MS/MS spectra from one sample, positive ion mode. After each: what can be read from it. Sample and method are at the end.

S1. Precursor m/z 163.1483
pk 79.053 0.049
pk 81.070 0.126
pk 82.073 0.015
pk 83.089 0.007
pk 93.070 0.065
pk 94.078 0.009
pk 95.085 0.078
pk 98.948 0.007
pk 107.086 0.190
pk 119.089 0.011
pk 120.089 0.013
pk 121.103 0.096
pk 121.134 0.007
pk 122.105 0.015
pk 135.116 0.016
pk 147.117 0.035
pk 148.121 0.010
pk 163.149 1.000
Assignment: Composition C12H19+; not identified further. (p = 1.00). Observed at 9.8 min.
Peaks: 79.053: C6H7+ | 81.070: C6H9+ | 93.070: C7H9+ | 95.085: C7H11+ | 107.086: C8H11+ | 147.117: C11H15+ | 163.149: C12H19+ precursor

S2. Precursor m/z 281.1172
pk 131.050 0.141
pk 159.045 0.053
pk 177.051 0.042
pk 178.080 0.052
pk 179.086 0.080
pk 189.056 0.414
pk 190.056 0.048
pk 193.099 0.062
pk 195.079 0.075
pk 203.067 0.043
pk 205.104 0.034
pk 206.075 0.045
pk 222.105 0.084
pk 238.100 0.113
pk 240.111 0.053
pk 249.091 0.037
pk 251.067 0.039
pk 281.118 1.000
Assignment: Composition C18H17O3+; not identified further. (p = 0.98). Observed at 9.8 min.
Peaks: 131.050: C9H7O+ | 179.086: C14H11+ | 189.056: C11H9O3+ | 195.079: C14H11O+ | 222.105: C16H14O+• | 249.091: C17H13O2+ | 281.118: C18H17O3+ precursor

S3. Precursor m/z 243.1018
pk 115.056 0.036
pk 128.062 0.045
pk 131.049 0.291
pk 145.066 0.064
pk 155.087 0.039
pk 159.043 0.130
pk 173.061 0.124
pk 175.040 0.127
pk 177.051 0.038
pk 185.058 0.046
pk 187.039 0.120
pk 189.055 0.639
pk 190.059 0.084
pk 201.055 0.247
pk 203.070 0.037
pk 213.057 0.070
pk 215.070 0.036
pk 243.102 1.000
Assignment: Composition C15H15O3+; not identified further. Likely class: Coumarins and derivatives. (p = 1.00). Observed at 9.8 min.
Peaks: 131.049: C9H7O+ | 145.066: C10H9O+ | 159.043: C10H7O2+ | 175.040: C10H7O3+ | 185.058: C12H9O2+ | 187.039: C11H7O3+ | 189.055: C11H9O3+ | 201.055: C12H9O3+ | 203.070: C12H11O3+ | 215.070: C13H11O3+ | 243.102: C15H15O3+ precursor

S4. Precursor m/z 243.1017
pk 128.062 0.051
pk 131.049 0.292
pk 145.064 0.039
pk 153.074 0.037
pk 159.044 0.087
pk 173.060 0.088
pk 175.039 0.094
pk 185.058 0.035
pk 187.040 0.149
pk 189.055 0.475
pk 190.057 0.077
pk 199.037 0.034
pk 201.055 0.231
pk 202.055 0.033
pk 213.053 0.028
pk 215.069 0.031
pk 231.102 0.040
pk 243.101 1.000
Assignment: Composition C15H15O3+; not identified further. Likely class: Coumarins and derivatives. (p = 1.00). Observed at 9.9 min.
Peaks: 128.062: C10H8+• | 131.049: C9H7O+ | 145.064: C10H9O+ | 159.044: C10H7O2+ | 173.060: C11H9O2+ | 175.039: C10H7O3+ | 189.055: C11H9O3+ | 201.055: C12H9O3+ | 213.053: C13H9O3+ | 215.069: C13H11O3+ | 243.101: C15H15O3+ precursor

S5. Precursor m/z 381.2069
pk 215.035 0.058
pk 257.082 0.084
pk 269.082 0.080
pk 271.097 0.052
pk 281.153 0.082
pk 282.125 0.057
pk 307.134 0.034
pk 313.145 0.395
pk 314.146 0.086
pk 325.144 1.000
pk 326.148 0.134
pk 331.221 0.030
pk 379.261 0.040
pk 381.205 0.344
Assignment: Ion C24H29O4+, likely [M+H]+ of C24H28O4; structure open. (p = 0.91). Observed at 10.0 min.
Peaks: 215.035: C12H7O4+ | 257.082: C15H13O4+ | 269.082: C16H13O4+ | 271.097: C16H15O4+ | 281.153: C19H21O2+ | 313.145: C19H21O4+ | 325.144: C20H21O4+ | 381.205: C24H29O4+ precursor

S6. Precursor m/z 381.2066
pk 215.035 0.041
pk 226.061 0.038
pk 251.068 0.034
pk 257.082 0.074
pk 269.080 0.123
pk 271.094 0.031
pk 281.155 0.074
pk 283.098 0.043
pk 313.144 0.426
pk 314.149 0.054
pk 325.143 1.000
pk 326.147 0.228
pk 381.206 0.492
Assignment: Ion C24H29O4+, likely [M+H]+ of C24H28O4; structure open. (p = 0.92). Observed at 10.0 min.
Peaks: 215.035: C12H7O4+ | 257.082: C15H13O4+ | 269.080: C16H13O4+ | 281.155: C19H21O2+ | 283.098: C17H15O4+ | 313.144: C19H21O4+ | 325.143: C20H21O4+ | 381.206: C24H29O4+ precursor

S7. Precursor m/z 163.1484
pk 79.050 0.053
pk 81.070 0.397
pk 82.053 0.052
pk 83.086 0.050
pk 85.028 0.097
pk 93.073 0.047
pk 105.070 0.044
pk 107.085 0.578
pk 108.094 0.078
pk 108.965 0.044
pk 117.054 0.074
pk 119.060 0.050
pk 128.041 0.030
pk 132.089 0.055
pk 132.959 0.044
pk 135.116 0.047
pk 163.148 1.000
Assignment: Composition C12H19+; not identified further. (p = 0.98). Observed at 10.2 min.
Peaks: 81.070: C6H9+ | 83.086: C6H11+ | 105.070: C8H9+ | 107.085: C8H11+ | 135.116: C10H15+ | 163.148: C12H19+ precursor

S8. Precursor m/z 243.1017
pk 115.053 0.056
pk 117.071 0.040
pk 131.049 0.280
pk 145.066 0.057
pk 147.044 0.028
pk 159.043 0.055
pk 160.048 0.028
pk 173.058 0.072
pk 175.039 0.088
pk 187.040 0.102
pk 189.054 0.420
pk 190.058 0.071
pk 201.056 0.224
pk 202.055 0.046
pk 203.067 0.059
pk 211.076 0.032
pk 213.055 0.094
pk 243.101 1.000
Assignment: Composition C15H15O3+; not identified further. Likely class: Coumarins and derivatives. (p = 1.00). Observed at 10.2 min.
Peaks: 131.049: C9H7O+ | 145.066: C10H9O+ | 147.044: C9H7O2+ | 173.058: C11H9O2+ | 175.039: C10H7O3+ | 187.040: C11H7O3+ | 189.054: C11H9O3+ | 201.056: C12H9O3+ | 211.076: C14H11O2+ | 213.055: C13H9O3+ | 243.101: C15H15O3+ precursor

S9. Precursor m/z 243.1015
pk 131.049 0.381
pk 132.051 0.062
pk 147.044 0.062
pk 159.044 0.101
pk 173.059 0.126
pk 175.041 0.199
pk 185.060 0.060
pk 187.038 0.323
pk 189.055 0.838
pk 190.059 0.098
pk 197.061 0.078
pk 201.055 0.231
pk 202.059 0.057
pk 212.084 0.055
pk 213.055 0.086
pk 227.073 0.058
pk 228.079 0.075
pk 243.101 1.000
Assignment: Composition C15H15O3+; not identified further. Likely class: Coumarins and derivatives. (p = 1.00). Observed at 10.2 min.
Peaks: 131.049: C9H7O+ | 147.044: C9H7O2+ | 159.044: C10H7O2+ | 173.059: C11H9O2+ | 185.060: C12H9O2+ | 187.038: C11H7O3+ | 189.055: C11H9O3+ | 201.055: C12H9O3+ | 213.055: C13H9O3+ | 243.101: C15H15O3+ precursor

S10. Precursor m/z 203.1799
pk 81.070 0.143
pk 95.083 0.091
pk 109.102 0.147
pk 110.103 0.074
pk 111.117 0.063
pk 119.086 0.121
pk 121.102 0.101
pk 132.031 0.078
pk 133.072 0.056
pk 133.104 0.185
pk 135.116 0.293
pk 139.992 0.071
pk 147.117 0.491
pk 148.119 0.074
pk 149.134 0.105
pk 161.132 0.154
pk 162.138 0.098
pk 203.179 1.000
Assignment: Composition C15H23+; not identified further. (p = 1.00). Observed at 10.4 min.
Peaks: 81.070: C6H9+ | 111.117: C8H15+ | 119.086: C9H11+ | 121.102: C9H13+ | 135.116: C10H15+ | 147.117: C11H15+ | 161.132: C12H17+ | 203.179: C15H23+ precursor

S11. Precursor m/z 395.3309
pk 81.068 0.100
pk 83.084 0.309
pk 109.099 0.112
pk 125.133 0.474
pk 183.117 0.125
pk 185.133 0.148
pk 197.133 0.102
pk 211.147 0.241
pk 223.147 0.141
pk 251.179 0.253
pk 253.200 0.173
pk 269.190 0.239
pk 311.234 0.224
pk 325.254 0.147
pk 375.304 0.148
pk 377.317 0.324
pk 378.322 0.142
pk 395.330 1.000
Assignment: Composition C28H43O+; not identified further. Likely class: Steroids and steroid derivatives. (p = 1.00). Observed at 10.5 min.
Peaks: 83.084: C6H11+ | 125.133: C9H17+ | 183.117: C14H15+ | 185.133: C14H17+ | 197.133: C15H17+ | 211.147: C16H19+ | 223.147: C17H19+ | 251.179: C19H23+ | 269.190: C19H25O+ | 325.254: C23H33O+ | 395.330: C28H43O+ precursor

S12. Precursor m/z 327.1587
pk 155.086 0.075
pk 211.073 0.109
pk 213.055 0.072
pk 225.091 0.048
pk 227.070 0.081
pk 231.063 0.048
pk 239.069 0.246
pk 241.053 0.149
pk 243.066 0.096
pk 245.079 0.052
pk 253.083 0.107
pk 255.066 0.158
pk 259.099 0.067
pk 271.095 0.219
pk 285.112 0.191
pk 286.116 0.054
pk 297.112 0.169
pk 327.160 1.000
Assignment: Ion C20H23O4+, likely [M+H]+ of C20H22O4; structure open. (p = 0.94). Observed at 10.5 min.
Peaks: 155.086: C12H11+ | 213.055: C13H9O3+ | 225.091: C15H13O2+ | 227.070: C14H11O3+ | 239.069: C15H11O3+ | 243.066: C14H11O4+ | 255.066: C15H11O4+ | 271.095: C16H15O4+ | 285.112: C17H17O4+ | 297.112: C18H17O4+ | 327.160: C20H23O4+ precursor
Structure candidates for C20H22O4 [M+H]+, most likely first: Dentatin, C=CC(C)(C)c1c2c(c(OC)c3ccc(=O)oc13)C=CC(C)(C)O2, p=0.29 | C=CC(C)(C)c1c(OC)c2c(c3ccc(=O)oc13)OC(C)(C)C=C2, p=0.17 | other, p=0.54

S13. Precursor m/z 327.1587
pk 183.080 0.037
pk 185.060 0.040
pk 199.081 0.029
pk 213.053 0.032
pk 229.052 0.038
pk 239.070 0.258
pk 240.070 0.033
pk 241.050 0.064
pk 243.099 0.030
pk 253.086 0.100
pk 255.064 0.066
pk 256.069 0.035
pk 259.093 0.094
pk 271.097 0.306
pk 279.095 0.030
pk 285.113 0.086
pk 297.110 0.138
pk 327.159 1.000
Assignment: Ion C20H23O4+, likely [M+H]+ of C20H22O4; structure open. (p = 0.95). Observed at 10.6 min.
Peaks: 183.080: C13H11O+ | 185.060: C12H9O2+ | 213.053: C13H9O3+ | 239.070: C15H11O3+ | 241.050: C14H9O4+ | 253.086: C16H13O3+ | 255.064: C15H11O4+ | 271.097: C16H15O4+ | 285.113: C17H17O4+ | 297.110: C18H17O4+ | 327.159: C20H23O4+ precursor
Structure candidates for C20H22O4 [M+H]+, most likely first: Dentatin, C=CC(C)(C)c1c2c(c(OC)c3ccc(=O)oc13)C=CC(C)(C)O2, p=0.29 | C=CC(C)(C)c1c(OC)c2c(c3ccc(=O)oc13)OC(C)(C)C=C2, p=0.17 | other, p=0.54

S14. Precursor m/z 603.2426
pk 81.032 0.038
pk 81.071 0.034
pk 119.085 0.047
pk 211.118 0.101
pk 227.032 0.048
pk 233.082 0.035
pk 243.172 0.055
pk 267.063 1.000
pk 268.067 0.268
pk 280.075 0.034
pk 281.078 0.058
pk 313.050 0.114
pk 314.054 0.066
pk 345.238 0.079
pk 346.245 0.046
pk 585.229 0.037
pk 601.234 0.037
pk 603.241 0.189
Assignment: Not annotated. Observed at 10.6 min.

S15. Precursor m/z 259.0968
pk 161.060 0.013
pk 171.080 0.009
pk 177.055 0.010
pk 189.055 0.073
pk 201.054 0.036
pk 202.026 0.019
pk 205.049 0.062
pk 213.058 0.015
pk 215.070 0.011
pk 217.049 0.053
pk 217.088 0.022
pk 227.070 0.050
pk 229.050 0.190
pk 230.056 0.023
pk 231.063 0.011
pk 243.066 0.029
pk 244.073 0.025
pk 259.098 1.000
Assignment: Composition C15H15O4+; not identified further. Likely class: Coumarins and derivatives. (p = 1.00). Observed at 10.8 min.
Peaks: 161.060: C10H9O2+ | 171.080: C12H11O+ | 177.055: C10H9O3+ | 189.055: C11H9O3+ | 201.054: C12H9O3+ | 202.026: C11H6O4+• | 205.049: C11H9O4+ | 215.070: C13H11O3+ | 217.049: C12H9O4+ | 227.070: C14H11O3+ | 229.050: C13H9O4+ | 243.066: C14H11O4+ | 244.073: C14H12O4+• | 259.098: C15H15O4+ precursor

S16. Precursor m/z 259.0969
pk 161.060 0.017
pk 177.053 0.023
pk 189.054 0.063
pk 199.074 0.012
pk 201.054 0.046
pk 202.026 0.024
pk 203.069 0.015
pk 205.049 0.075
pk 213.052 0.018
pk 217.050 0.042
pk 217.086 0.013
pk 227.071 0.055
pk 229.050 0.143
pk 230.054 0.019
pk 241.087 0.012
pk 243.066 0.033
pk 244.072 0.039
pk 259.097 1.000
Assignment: Composition C15H15O4+; not identified further. Likely class: Coumarins and derivatives. (p = 1.00). Observed at 10.8 min.
Peaks: 161.060: C10H9O2+ | 189.054: C11H9O3+ | 201.054: C12H9O3+ | 202.026: C11H6O4+• | 205.049: C11H9O4+ | 217.050: C12H9O4+ | 217.086: C13H13O3+ | 227.071: C14H11O3+ | 229.050: C13H9O4+ | 241.087: C15H13O3+ | 243.066: C14H11O4+ | 244.072: C14H12O4+• | 259.097: C15H15O4+ precursor

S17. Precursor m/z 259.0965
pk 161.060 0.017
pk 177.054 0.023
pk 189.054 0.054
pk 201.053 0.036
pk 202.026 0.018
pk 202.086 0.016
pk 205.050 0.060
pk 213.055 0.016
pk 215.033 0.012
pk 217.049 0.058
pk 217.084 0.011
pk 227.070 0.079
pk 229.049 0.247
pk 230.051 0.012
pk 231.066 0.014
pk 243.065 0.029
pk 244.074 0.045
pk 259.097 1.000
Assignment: Composition C15H15O4+; not identified further. Likely class: Coumarins and derivatives. (p = 1.00). Observed at 10.8 min.
Peaks: 161.060: C10H9O2+ | 177.054: C10H9O3+ | 189.054: C11H9O3+ | 205.050: C11H9O4+ | 213.055: C13H9O3+ | 215.033: C12H7O4+ | 217.049: C12H9O4+ | 217.084: C13H13O3+ | 227.070: C14H11O3+ | 229.049: C13H9O4+ | 231.066: C13H11O4+ | 243.065: C14H11O4+ | 244.074: C14H12O4+• | 259.097: C15H15O4+ precursor

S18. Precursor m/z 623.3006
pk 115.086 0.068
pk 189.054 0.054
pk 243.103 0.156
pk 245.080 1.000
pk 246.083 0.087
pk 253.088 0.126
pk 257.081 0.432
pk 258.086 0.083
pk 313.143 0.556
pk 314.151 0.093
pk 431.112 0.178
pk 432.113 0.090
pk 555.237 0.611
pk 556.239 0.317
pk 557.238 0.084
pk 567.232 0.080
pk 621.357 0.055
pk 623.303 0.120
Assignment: Ion C39H43O7+, likely [M+H]+ of C39H42O7; structure open. (p = 0.93). Observed at 10.9 min.
Peaks: 189.054: C11H9O3+ | 243.103: C15H15O3+ | 245.080: C14H13O4+ | 257.081: C15H13O4+ | 313.143: C19H21O4+ | 431.112: C25H19O7+ | 555.237: C34H35O7+ | 623.303: C39H43O7+ precursor

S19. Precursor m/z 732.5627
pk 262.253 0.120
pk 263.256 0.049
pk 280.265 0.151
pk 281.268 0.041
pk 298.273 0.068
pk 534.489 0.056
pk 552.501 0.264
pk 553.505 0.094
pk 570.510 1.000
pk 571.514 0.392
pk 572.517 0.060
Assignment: Ion C40H78NO10+, likely [M+H]+ of C40H77NO10; structure open. Likely class: Sphingolipids. (p = 0.96). Observed at 11.0 min.
Peaks: 262.253: C18H32N+ | 280.265: C18H34NO+ | 298.273: C18H36NO2+ | 534.489: C34H64NO3+ | 552.501: C34H66NO4+ | 570.510: C34H68NO5+

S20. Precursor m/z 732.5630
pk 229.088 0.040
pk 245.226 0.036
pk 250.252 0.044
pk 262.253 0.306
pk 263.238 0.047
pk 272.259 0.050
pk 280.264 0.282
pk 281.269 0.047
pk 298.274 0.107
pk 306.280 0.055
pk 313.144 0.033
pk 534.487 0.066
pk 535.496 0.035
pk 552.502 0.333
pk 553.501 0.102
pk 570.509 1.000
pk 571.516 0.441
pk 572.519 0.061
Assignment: Ion C40H78NO10+, likely [M+H]+ of C40H77NO10; structure open. Likely class: Sphingolipids. (p = 0.97). Observed at 11.0 min.
Peaks: 250.252: C17H32N+ | 262.253: C18H32N+ | 263.238: C18H31O+ | 272.259: C16H34NO2+ | 280.264: C18H34NO+ | 298.274: C18H36NO2+ | 306.280: C20H36NO+ | 534.487: C34H64NO3+ | 570.509: C34H68NO5+

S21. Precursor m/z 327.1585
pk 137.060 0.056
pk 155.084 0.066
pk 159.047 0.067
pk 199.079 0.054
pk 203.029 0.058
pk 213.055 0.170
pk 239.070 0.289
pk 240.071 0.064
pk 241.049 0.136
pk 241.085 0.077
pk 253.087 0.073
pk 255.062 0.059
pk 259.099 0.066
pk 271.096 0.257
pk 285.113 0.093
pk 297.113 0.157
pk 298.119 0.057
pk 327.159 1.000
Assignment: Ion C20H23O4+, likely [M+H]+ of C20H22O4; structure open. (p = 0.94). Observed at 11.1 min.
Peaks: 137.060: C8H9O2+ | 213.055: C13H9O3+ | 239.070: C15H11O3+ | 241.049: C14H9O4+ | 241.085: C15H13O3+ | 253.087: C16H13O3+ | 271.096: C16H15O4+ | 285.113: C17H17O4+ | 297.113: C18H17O4+ | 327.159: C20H23O4+ precursor
Structure candidates for C20H22O4 [M+H]+, most likely first: Dentatin, C=CC(C)(C)c1c2c(c(OC)c3ccc(=O)oc13)C=CC(C)(C)O2, p=0.29 | C=CC(C)(C)c1c(OC)c2c(c3ccc(=O)oc13)OC(C)(C)C=C2, p=0.17 | other, p=0.54

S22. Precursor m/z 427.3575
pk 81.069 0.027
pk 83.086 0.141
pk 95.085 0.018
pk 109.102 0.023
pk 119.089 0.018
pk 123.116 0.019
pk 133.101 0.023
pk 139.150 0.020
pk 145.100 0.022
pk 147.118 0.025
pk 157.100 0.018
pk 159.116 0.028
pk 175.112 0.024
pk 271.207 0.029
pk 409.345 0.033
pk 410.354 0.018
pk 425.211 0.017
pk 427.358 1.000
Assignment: Composition C29H47O2+; not identified further. Likely class: Steroids and steroid derivatives. (p = 1.00). Observed at 11.2 min.
Peaks: 81.069: C6H9+ | 83.086: C6H11+ | 95.085: C7H11+ | 109.102: C8H13+ | 123.116: C9H15+ | 133.101: C10H13+ | 145.100: C11H13+ | 157.100: C12H13+ | 159.116: C12H15+ | 175.112: C12H15O+ | 271.207: C19H27O+ | 409.345: C29H45O+ | 410.354: C29H46O+• | 427.358: C29H47O2+ precursor

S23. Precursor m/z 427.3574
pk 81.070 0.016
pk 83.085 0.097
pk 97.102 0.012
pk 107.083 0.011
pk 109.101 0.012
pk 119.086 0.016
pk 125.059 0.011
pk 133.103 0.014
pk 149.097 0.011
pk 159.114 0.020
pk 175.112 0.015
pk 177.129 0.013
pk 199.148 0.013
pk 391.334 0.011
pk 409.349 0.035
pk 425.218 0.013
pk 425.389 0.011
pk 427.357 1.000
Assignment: Composition C29H47O2+; not identified further. Likely class: Steroids and steroid derivatives. (p = 0.98). Observed at 11.3 min.
Peaks: 81.070: C6H9+ | 83.085: C6H11+ | 97.102: C7H13+ | 109.101: C8H13+ | 119.086: C9H11+ | 125.059: C7H9O2+ | 149.097: C10H13O+ | 175.112: C12H15O+ | 199.148: C15H19+ | 391.334: C29H43+ | 409.349: C29H45O+ | 427.357: C29H47O2+ precursor

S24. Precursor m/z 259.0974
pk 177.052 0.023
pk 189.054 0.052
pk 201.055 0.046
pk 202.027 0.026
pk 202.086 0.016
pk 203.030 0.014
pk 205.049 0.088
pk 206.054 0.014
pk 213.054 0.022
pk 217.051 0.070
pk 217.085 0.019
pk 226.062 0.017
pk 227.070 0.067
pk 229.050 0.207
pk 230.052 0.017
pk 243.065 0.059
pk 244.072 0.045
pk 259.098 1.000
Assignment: Ion C15H15O4+, likely [M+H]+ of C15H14O4; structure open. Likely class: Coumarins and derivatives. (p = 0.91). Observed at 11.3 min.
Peaks: 189.054: C11H9O3+ | 201.055: C12H9O3+ | 202.027: C11H6O4+• | 205.049: C11H9O4+ | 213.054: C13H9O3+ | 217.085: C13H13O3+ | 227.070: C14H11O3+ | 229.050: C13H9O4+ | 243.065: C14H11O4+ | 244.072: C14H12O4+• | 259.098: C15H15O4+ precursor
Structure candidates for C15H14O4 [M+H]+, most likely first: Xanthoxyletin, COc1c2c(cc3oc(=O)ccc13)OC(C)(C)C=C2, p=0.24 | 5-Methoxyseselin, COc1cc2c(c3oc(=O)ccc13)C=CC(C)(C)O2, p=0.07 | other, p=0.69

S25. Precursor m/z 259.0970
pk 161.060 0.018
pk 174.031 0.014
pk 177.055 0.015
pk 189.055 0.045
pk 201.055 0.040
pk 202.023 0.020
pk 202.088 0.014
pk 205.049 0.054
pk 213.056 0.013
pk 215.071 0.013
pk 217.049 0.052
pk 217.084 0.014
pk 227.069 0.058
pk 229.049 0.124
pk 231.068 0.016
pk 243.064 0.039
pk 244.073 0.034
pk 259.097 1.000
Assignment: Composition C15H15O4+; not identified further. Likely class: Coumarins and derivatives. (p = 1.00). Observed at 11.4 min.
Peaks: 161.060: C10H9O2+ | 174.031: C10H6O3+• | 177.055: C10H9O3+ | 189.055: C11H9O3+ | 201.055: C12H9O3+ | 205.049: C11H9O4+ | 215.071: C13H11O3+ | 217.049: C12H9O4+ | 227.069: C14H11O3+ | 229.049: C13H9O4+ | 243.064: C14H11O4+ | 244.073: C14H12O4+• | 259.097: C15H15O4+ precursor

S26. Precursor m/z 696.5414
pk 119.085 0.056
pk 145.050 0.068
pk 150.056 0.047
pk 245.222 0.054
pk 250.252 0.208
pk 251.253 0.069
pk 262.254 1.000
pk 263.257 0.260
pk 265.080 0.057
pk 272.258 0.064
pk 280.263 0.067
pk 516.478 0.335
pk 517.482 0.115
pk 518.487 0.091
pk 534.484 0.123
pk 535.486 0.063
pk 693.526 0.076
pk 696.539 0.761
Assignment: Composition C40H74NO8+; not identified further. Likely class: Sphingolipids. (p = 1.00). Observed at 11.5 min.
Peaks: 119.085: C9H11+ | 145.050: C6H9O4+ | 250.252: C17H32N+ | 262.254: C18H32N+ | 272.258: C16H34NO2+ | 280.263: C18H34NO+ | 516.478: C34H62NO2+ | 535.486: C38H63O+ | 696.539: C40H74NO8+ precursor

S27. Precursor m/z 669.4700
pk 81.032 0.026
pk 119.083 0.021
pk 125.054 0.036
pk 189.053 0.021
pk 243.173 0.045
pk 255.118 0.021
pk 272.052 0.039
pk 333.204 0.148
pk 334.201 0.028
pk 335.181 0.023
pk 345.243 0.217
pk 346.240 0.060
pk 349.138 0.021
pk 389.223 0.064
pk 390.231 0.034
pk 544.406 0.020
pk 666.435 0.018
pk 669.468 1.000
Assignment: No annotation. Observed at 11.5 min.

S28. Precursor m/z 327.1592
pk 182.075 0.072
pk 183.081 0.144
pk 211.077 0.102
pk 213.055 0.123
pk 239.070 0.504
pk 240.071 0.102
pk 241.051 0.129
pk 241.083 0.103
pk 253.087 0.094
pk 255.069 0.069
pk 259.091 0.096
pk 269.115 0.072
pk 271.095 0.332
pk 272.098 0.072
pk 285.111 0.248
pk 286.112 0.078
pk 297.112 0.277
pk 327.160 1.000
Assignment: Ion C20H23O4+, likely [M+H]+ of C20H22O4; structure open. (p = 0.96). Observed at 11.7 min.
Peaks: 183.081: C13H11O+ | 213.055: C13H9O3+ | 239.070: C15H11O3+ | 253.087: C16H13O3+ | 271.095: C16H15O4+ | 285.111: C17H17O4+ | 297.112: C18H17O4+
Structure candidates for C20H22O4 [M+H]+, most likely first: Dentatin, C=CC(C)(C)c1c2c(c(OC)c3ccc(=O)oc13)C=CC(C)(C)O2, p=0.29 | C=CC(C)(C)c1c(OC)c2c(c3ccc(=O)oc13)OC(C)(C)C=C2, p=0.17 | other, p=0.54

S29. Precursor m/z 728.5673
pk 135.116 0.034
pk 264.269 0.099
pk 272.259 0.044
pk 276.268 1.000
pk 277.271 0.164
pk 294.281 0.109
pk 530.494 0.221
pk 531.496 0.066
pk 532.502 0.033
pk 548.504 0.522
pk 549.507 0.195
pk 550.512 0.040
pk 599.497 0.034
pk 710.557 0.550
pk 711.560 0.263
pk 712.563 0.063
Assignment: [M+H]+ of HexCer 35:2;O3, C41H77NO9. (p = 0.97). Observed at 11.7 min.
Peaks: 264.269: C18H34N+ | 272.259: C16H34NO2+ | 276.268: C19H34N+ | 294.281: C19H36NO+ | 530.494: C35H64NO2+ | 548.504: C35H66NO3+ | 710.557: C41H76NO8+

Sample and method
Source: Citrus sinensis
Instrument: maXis 4G
Preparation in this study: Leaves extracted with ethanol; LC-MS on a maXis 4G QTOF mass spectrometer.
Material: leaf
Method: maXis 4G LC-MS
Extract: ethanol
Data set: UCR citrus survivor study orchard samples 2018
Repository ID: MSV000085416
